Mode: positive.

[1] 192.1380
Peak: 81.070 / 29
Peak: 91.054 / 35 [C7H7+]
Peak: 93.070 / 48 [C7H9+ loss of C5H9NO]
Peak: 100.076 / 59 [C5H10NO+ loss of C7H8]
Peak: 105.070 / 202 [C8H9+ loss of C4H9NO]
Peak: 107.085 / 49 [C8H11+ loss of C4H7NO]
Peak: 119.049 / 789 [C8H7O+ loss of C4H11N]
Peak: 119.085 / 41 [C9H11+ loss of C3H7NO]
Peak: 120.052 / 30
Peak: 131.085 / 31
Peak: 133.065 / 271 [C9H9O+ loss of C3H9N]
Peak: 133.101 / 137 [C10H13+ loss of C2H5NO]
Peak: 135.080 / 39 [C9H11O+ loss of C3H7N]
Peak: 135.117 / 102 [C10H15+ loss of C2H3NO]
Peak: 147.117 / 48 [C11H15+ loss of CH3NO]
Peak: 161.059 / 548
Peak: 175.148 / 48
Peak: 192.138 / 1000 [precursor]
-> The ion is C12H18NO+. It comes off at 281 s.

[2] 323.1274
Peak: 95.085 / 88 [C7H11+]
Peak: 99.044 / 94 [C5H7O2+]
Peak: 107.085 / 88 [C8H11+]
Peak: 109.065 / 87 [C7H9O+]
Peak: 125.096 / 97 [C8H13O+]
Peak: 153.091 / 115 [C9H13O2+]
Peak: 160.111 / 107
Peak: 161.060 / 104 [C10H9O2+]
Peak: 175.075 / 136 [C11H11O2+]
Peak: 176.083 / 221 [C11H12O2+•]
Peak: 221.096 / 89 [C16H13O+]
Peak: 235.112 / 101 [C17H15O+ loss of C3H4O3]
Peak: 263.106 / 110 [C18H15O2+ loss of C2H4O2]
Peak: 281.117 / 1000 [C18H17O3+ loss of C2H2O]
Peak: 282.120 / 96
Peak: 287.164 / 91
Peak: 305.174 / 123
Peak: 323.127 / 301 [precursor]
-> The ion is C20H19O4+. It comes off at 283 s.

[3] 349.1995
Peak: 71.049 / 59 [C4H7O+]
Peak: 81.070 / 62 [C6H9+]
Peak: 85.065 / 70 [C5H9O+]
Peak: 93.070 / 65 [C7H9+]
Peak: 95.049 / 59 [C6H7O+]
Peak: 95.085 / 66 [C7H11+]
Peak: 99.044 / 156 [C5H7O2+]
Peak: 107.085 / 76 [C8H11+]
Peak: 109.065 / 69 [C7H9O+]
Peak: 123.080 / 62 [C8H11O+]
Peak: 125.096 / 52 [C8H13O+]
Peak: 135.080 / 61 [C9H11O+]
Peak: 165.091 / 70 [C10H13O2+]
Peak: 183.102 / 59 [C10H15O3+]
Peak: 305.152 / 60
Peak: 313.181 / 51
Peak: 331.191 / 95 [C20H27O4+ loss of H2O]
Peak: 349.200 / 1000 [precursor]
-> The ion is C20H29O5+. It comes off at 288 s.

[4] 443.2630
Peak: 59.049 / 1000 [C3H7O+]
Peak: 71.049 / 103 [C4H7O+]
Peak: 81.070 / 78 [C6H9+]
Peak: 83.049 / 120 [C5H7O+]
Peak: 93.070 / 69 [C7H9+]
Peak: 95.085 / 83 [C7H11+]
Peak: 99.044 / 182 [C5H7O2+]
Peak: 107.085 / 121 [C8H11+]
Peak: 109.065 / 85 [C7H9O+]
Peak: 109.101 / 68 [C8H13+]
Peak: 121.101 / 58 [C9H13+]
Peak: 123.080 / 81 [C8H11O+]
Peak: 125.096 / 126 [C8H13O+]
Peak: 143.107 / 70 [C8H15O2+]
Peak: 149.096 / 58 [C10H13O+]
Peak: 153.091 / 64 [C9H13O2+]
Peak: 163.111 / 75 [C11H15O+]
Peak: 425.212 / 94
-> The ion is C23H39O8+. It comes off at 288 s.

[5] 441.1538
Peak: 55.054 / 200 [C4H7+]
Peak: 81.070 / 204 [C6H9+]
Peak: 83.086 / 192 [C6H11+]
Peak: 95.085 / 232 [C7H11+]
Peak: 97.101 / 295 [C7H13+]
Peak: 99.044 / 252 [C5H7O2+]
Peak: 107.085 / 297 [C8H11+]
Peak: 109.065 / 171 [C7H9O+]
Peak: 125.096 / 420 [C8H13O+]
Peak: 133.101 / 271 [C10H13+]
Peak: 151.075 / 337 [C9H11O2+]
Peak: 161.096 / 198 [C11H13O+]
Peak: 225.111 / 220
Peak: 319.096 / 190 [C20H15O4+]
Peak: 322.120 / 336 [C20H18O4+•]
Peak: 334.119 / 286 [C21H18O4+•]
Peak: 352.130 / 1000 [C21H20O5+•]
Peak: 405.132 / 217 [C24H21O6+ loss of 2 H2O]
-> Formula C24H24O8 ([M+H]+), rings plus double bonds: 13. No structure assigned. It comes off at 291 s.

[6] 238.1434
Peak: 59.049 / 75 [C3H7O+]
Peak: 81.070 / 26
Peak: 89.060 / 25
Peak: 95.085 / 27
Peak: 105.033 / 130 [C7H5O+]
Peak: 107.085 / 19
Peak: 109.065 / 47 [C7H9O+]
Peak: 109.101 / 21
Peak: 123.080 / 20
Peak: 136.112 / 23
Peak: 137.096 / 45 [C9H13O+]
Peak: 163.075 / 156 [C10H11O2+ loss of C3H9NO]
Peak: 178.122 / 953 [C11H16NO+ loss of C2H4O2]
Peak: 179.126 / 57
Peak: 238.143 / 1000 [precursor]
-> The ion is C13H20NO3+. It comes off at 291 s.

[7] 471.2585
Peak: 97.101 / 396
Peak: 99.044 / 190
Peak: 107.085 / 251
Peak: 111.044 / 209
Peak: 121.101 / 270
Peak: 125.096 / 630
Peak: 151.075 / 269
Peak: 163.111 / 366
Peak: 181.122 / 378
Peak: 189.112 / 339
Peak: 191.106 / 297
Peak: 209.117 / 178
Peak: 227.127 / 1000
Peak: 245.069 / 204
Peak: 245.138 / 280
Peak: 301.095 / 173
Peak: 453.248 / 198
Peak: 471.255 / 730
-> Unknown. It comes off at 293 s.

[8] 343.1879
Peak: 55.054 / 402 [C4H7+]
Peak: 57.070 / 1000 [C4H9+]
Peak: 59.049 / 136 [C3H7O+]
Peak: 83.085 / 408 [C6H11+]
Peak: 89.060 / 93 [C4H9O2+]
Peak: 95.085 / 62 [C7H11+]
Peak: 98.984 / 554 [H4O4P+]
Peak: 101.096 / 552 [C6H13O+]
Peak: 105.033 / 114 [C7H5O+]
Peak: 125.000 / 200 [C2H6O4P+]
Peak: 143.010 / 611 [C2H8O5P+]
Peak: 163.075 / 185 [C10H11O2+]
Peak: 187.036 / 66 [C4H12O6P+]
Peak: 199.073 / 214 [C6H16O5P+]
Peak: 243.099 / 771 [C8H20O6P+]
Peak: 325.143 / 56
Peak: 325.179 / 54
Peak: 343.188 / 188 [precursor]
-> C14H32O7P+; most likely C14H31O7P as [M+H]+. No structure assigned. It comes off at 295 s.
Ranked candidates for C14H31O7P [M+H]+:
  bis(2-butoxyethyl) 2-hydroxyethyl phosphate, CCCCOCCOP(=O)(OCCO)OCCOCCCC (0.30)
  CCCCOCCOCCOP(=O)(O)OCCOCCCC (in silico) (0.11)
  other (0.59)

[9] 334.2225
Peak: 69.070 / 189 [C5H9+]
Peak: 81.070 / 199 [C6H9+]
Peak: 83.049 / 210 [C5H7O+]
Peak: 93.070 / 239 [C7H9+]
Peak: 95.085 / 253 [C7H11+]
Peak: 97.065 / 180 [C6H9O+]
Peak: 101.060 / 793 [C5H9O2+]
Peak: 107.085 / 258 [C8H11+]
Peak: 109.101 / 184 [C8H13+]
Peak: 111.044 / 995 [C6H7O2+]
Peak: 129.054 / 1000 [C6H9O3+]
Peak: 135.117 / 528 [C10H15+]
Peak: 147.065 / 989 [C6H11O4+]
Peak: 153.127 / 927 [C10H17O+]
Peak: 171.138 / 832 [C10H19O2+]
Peak: 281.175 / 365 [C16H25O4+ loss of 2 H2O + NH3]
Peak: 293.116 / 241
Peak: 299.187 / 453
-> C16H32NO6+; most likely C16H28O6 as [M+NH4]+. No structure assigned. It comes off at 303 s.

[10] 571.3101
Peak: 55.054 / 127 [C4H7+]
Peak: 59.049 / 130 [C3H7O+]
Peak: 81.070 / 123 [C6H9+]
Peak: 83.085 / 193 [C6H11+]
Peak: 93.070 / 141 [C7H9+]
Peak: 97.065 / 830 [C6H9O+]
Peak: 97.101 / 550 [C7H13+]
Peak: 107.085 / 198 [C8H11+]
Peak: 111.080 / 153 [C7H11O+]
Peak: 125.096 / 904 [C8H13O+]
Peak: 139.075 / 545 [C8H11O2+]
Peak: 143.106 / 119 [C8H15O2+]
Peak: 153.091 / 132 [C9H13O2+]
Peak: 167.070 / 132 [C9H11O3+]
Peak: 189.112 / 755 [C9H17O4+]
Peak: 227.127 / 528 [C12H19O4+]
Peak: 415.232 / 1000 [C21H35O8+]
Peak: 416.235 / 122
-> Tentative composition C29H47O11+. It comes off at 310 s.

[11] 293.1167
Peak: 81.070 / 99 [C6H9+]
Peak: 93.070 / 110 [C7H9+]
Peak: 95.085 / 106 [C7H11+]
Peak: 99.044 / 140 [C5H7O2+]
Peak: 107.085 / 124 [C8H11+]
Peak: 123.080 / 121 [C8H11O+]
Peak: 127.111 / 136
Peak: 149.096 / 106
Peak: 151.112 / 100
Peak: 199.075 / 396 [C13H11O2+ loss of C6H6O]
Peak: 211.075 / 1000 [C14H11O2+ loss of C5H6O]
Peak: 233.096 / 401 [C17H13O+ loss of C2H4O2]
Peak: 249.127 / 339 [C18H17O+ loss of CO2]
Peak: 251.106 / 176 [C17H15O2+ loss of C2H2O]
Peak: 275.107 / 154 [C19H15O2+ loss of H2O]
Peak: 275.165 / 98
Peak: 275.201 / 170
Peak: 293.118 / 988 [precursor]
-> The ion is C19H17O3+. It comes off at 313 s.

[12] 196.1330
Peak: 71.085 / 20 [C5H11+]
Peak: 80.049 / 109 [C5H6N+]
Peak: 81.070 / 13 [C6H9+]
Peak: 89.060 / 17
Peak: 94.065 / 114 [C6H8N+]
Peak: 95.085 / 12 [C7H11+]
Peak: 109.065 / 11 [C7H9O+ loss of C4H9NO]
Peak: 109.101 / 14 [C8H13+ loss of C3H5NO2]
Peak: 113.964 / 74
Peak: 126.055 / 223 [C6H8NO2+ loss of C5H10]
Peak: 131.974 / 50
Peak: 137.096 / 12 [C9H13O+ loss of C2H5NO]
Peak: 150.127 / 181 [C10H16N+ loss of CH2O2]
Peak: 151.039 / 16
Peak: 154.990 / 28
Peak: 179.070 / 11
Peak: 179.106 / 11 [C11H15O2+ loss of NH3]
Peak: 196.133 / 1000 [precursor]
-> The ion is C11H18NO2+. It comes off at 315 s.

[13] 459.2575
Peak: 59.049 / 193 [C3H7O+]
Peak: 71.049 / 179 [C4H7O+]
Peak: 81.070 / 216 [C6H9+]
Peak: 93.070 / 206 [C7H9+]
Peak: 95.085 / 193 [C7H11+]
Peak: 97.101 / 211 [C7H13+]
Peak: 99.044 / 302 [C5H7O2+]
Peak: 107.085 / 289 [C8H11+]
Peak: 109.101 / 341 [C8H13+]
Peak: 125.096 / 461 [C8H13O+]
Peak: 133.101 / 418 [C10H13+]
Peak: 151.112 / 395 [C10H15O+]
Peak: 189.112 / 256 [C9H17O4+]
Peak: 227.127 / 590 [C12H19O4+]
Peak: 253.143 / 1000 [C14H21O4+]
Peak: 271.153 / 194 [C14H23O5+]
Peak: 423.237 / 251 [C23H35O7+ loss of 2 H2O]
Peak: 441.247 / 324 [C23H37O8+ loss of H2O]
-> The ion is C23H39O9+. It comes off at 315 s.

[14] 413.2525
Peak: 67.054 / 297 [C5H7+]
Peak: 81.070 / 654 [C6H9+]
Peak: 83.085 / 479 [C6H11+]
Peak: 93.070 / 353 [C7H9+]
Peak: 95.085 / 438 [C7H11+]
Peak: 97.101 / 729 [C7H13+]
Peak: 99.044 / 274 [C5H7O2+]
Peak: 107.085 / 413 [C8H11+]
Peak: 109.101 / 333 [C8H13+]
Peak: 123.080 / 337 [C8H11O+]
Peak: 123.117 / 853 [C9H15+]
Peak: 125.096 / 993 [C8H13O+]
Peak: 133.101 / 425 [C10H13+]
Peak: 187.133 / 396 [C10H19O3+]
Peak: 189.112 / 636 [C9H17O4+]
Peak: 209.117 / 492 [C12H17O3+]
Peak: 227.127 / 536 [C12H19O4+]
Peak: 413.252 / 1000 [precursor]
-> Tentative composition C22H37O7+. It comes off at 317 s.

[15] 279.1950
Peak: 67.054 / 525 [C5H7+]
Peak: 71.085 / 363 [C5H11+]
Peak: 81.070 / 1000 [C6H9+]
Peak: 93.070 / 426 [C7H9+]
Peak: 95.085 / 967 [C7H11+]
Peak: 99.080 / 372 [C6H11O+]
Peak: 107.085 / 406 [C8H11+]
Peak: 109.065 / 837 [C7H9O+]
Peak: 109.101 / 589 [C8H13+]
Peak: 121.101 / 425 [C9H13+]
Peak: 131.049 / 413 [C9H7O+]
Peak: 149.023 / 908
Peak: 151.111 / 409 [C10H15O+]
Peak: 176.106 / 491
Peak: 233.096 / 548
Peak: 237.091 / 360
Peak: 261.185 / 597 [C17H25O2+ loss of H2O]
Peak: 279.196 / 741 [precursor]
-> The ion is C17H27O3+. It comes off at 317 s.

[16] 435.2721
Peak: 81.070 / 23 [C6H9+]
Peak: 93.070 / 27 [C7H9+]
Peak: 95.085 / 24 [C7H11+]
Peak: 99.044 / 29 [C5H7O2+]
Peak: 107.085 / 32 [C8H11+]
Peak: 109.065 / 24 [C7H9O+]
Peak: 109.101 / 26 [C8H13+]
Peak: 121.101 / 20 [C9H13+]
Peak: 123.080 / 19 [C8H11O+]
Peak: 125.096 / 50 [C8H13O+]
Peak: 149.096 / 19 [C10H13O+]
Peak: 165.091 / 19 [C10H13O2+]
Peak: 167.070 / 18 [C9H11O3+]
Peak: 167.106 / 19 [C10H15O2+]
Peak: 183.102 / 25 [C10H15O3+]
Peak: 209.116 / 25 [C12H17O3+]
Peak: 417.266 / 35
Peak: 435.275 / 1000 [precursor]
-> The ion is C25H39O6+. It comes off at 319 s.

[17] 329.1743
Peak: 55.055 / 91 [C4H7+]
Peak: 81.070 / 126 [C6H9+]
Peak: 83.085 / 105 [C6H11+]
Peak: 93.070 / 345 [C7H9+]
Peak: 95.085 / 139 [C7H11+]
Peak: 99.044 / 213 [C5H7O2+]
Peak: 111.080 / 131 [C7H11O+]
Peak: 125.096 / 128 [C8H13O+]
Peak: 136.112 / 141
Peak: 186.221 / 187
Peak: 188.164 / 222
Peak: 265.158 / 237 [C19H21O+ loss of CH2O2 + H2O]
Peak: 269.153 / 147 [C18H21O2+ loss of C2H4O2]
Peak: 283.169 / 202 [C19H23O2+ loss of CH2O2]
Peak: 293.154 / 173 [C20H21O2+ loss of 2 H2O]
Peak: 311.164 / 1000 [C20H23O3+ loss of H2O]
Peak: 312.166 / 123
Peak: 329.175 / 358 [precursor]
-> The ion is C20H25O4+. It comes off at 322 s.

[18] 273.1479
Peak: 69.070 / 32
Peak: 81.070 / 38
Peak: 95.085 / 36
Peak: 121.101 / 28
Peak: 145.101 / 29
Peak: 195.116 / 27
Peak: 209.133 / 50 [C16H17+ loss of CH2O2 + H2O]
Peak: 211.205 / 29
Peak: 213.092 / 33
Peak: 213.127 / 55 [C15H17O+ loss of C2H4O2]
Peak: 215.143 / 28
Peak: 227.144 / 135
Peak: 231.138 / 33
Peak: 233.117 / 53 [C14H17O3+ loss of C3H4]
Peak: 237.185 / 26
Peak: 255.138 / 1000 [C17H19O2+ loss of H2O]
Peak: 256.137 / 141
Peak: 273.149 / 276 [precursor]
-> The ion is C17H21O3+. It comes off at 326 s.

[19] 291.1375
Peak: 81.070 / 20 [C6H9+]
Peak: 95.085 / 19 [C7H11+]
Peak: 205.101 / 22 [C16H13+ loss of C4H6O2]
Peak: 217.101 / 62 [C17H13+ loss of C3H6O2]
Peak: 219.117 / 20 [C17H15+ loss of C3H4O2]
Peak: 221.096 / 51 [C16H13O+ loss of C4H6O]
Peak: 231.116 / 24 [C18H15+ loss of C2H4O2]
Peak: 232.124 / 27 [C18H16+•]
Peak: 235.111 / 43 [C17H15O+ loss of C3H4O]
Peak: 245.132 / 77 [C19H17+ loss of CH2O2]
Peak: 247.148 / 52 [C19H19+ loss of CO2]
Peak: 249.128 / 53 [C18H17O+ loss of C2H2O]
Peak: 249.232 / 21
Peak: 255.116 / 85 [C20H15+ loss of 2 H2O]
Peak: 263.143 / 132 [C19H19O+ loss of CO]
Peak: 273.126 / 159 [C20H17O+ loss of H2O]
Peak: 273.185 / 32
Peak: 291.137 / 1000 [precursor]
-> The ion is C20H19O2+. It comes off at 333 s.

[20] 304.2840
Peak: 56.050 / 40 [C3H6N+]
Peak: 57.070 / 25 [C4H9+]
Peak: 58.065 / 38 [C3H8N+]
Peak: 69.033 / 16
Peak: 71.085 / 24 [C5H11+]
Peak: 74.060 / 60 [C3H8NO+]
Peak: 85.101 / 12
Peak: 88.076 / 42 [C4H10NO+]
Peak: 113.060 / 460 [C6H9O2+]
Peak: 114.063 / 20
Peak: 118.086 / 32 [C5H12NO2+]
Peak: 122.081 / 79 [C4H12NO3+]
Peak: 256.263 / 279 [C16H34NO+ loss of CH4O2]
Peak: 257.266 / 27
Peak: 261.127 / 14
Peak: 286.274 / 21 [C17H36NO2+ loss of H2O]
Peak: 287.165 / 12
Peak: 304.284 / 1000 [precursor]
-> The ion is C17H38NO3+. It comes off at 335 s.

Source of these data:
Source given for the study: built environment
MS platform: Q Exactive
Study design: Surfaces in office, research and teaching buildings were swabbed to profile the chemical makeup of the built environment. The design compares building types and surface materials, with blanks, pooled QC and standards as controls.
Sample metadata: setting: teaching building; material: cloth surface swab; surface location: elevatorFloor; method: C18 positive ESI Q Exactive Plus; extract: 50% ethanol
Project: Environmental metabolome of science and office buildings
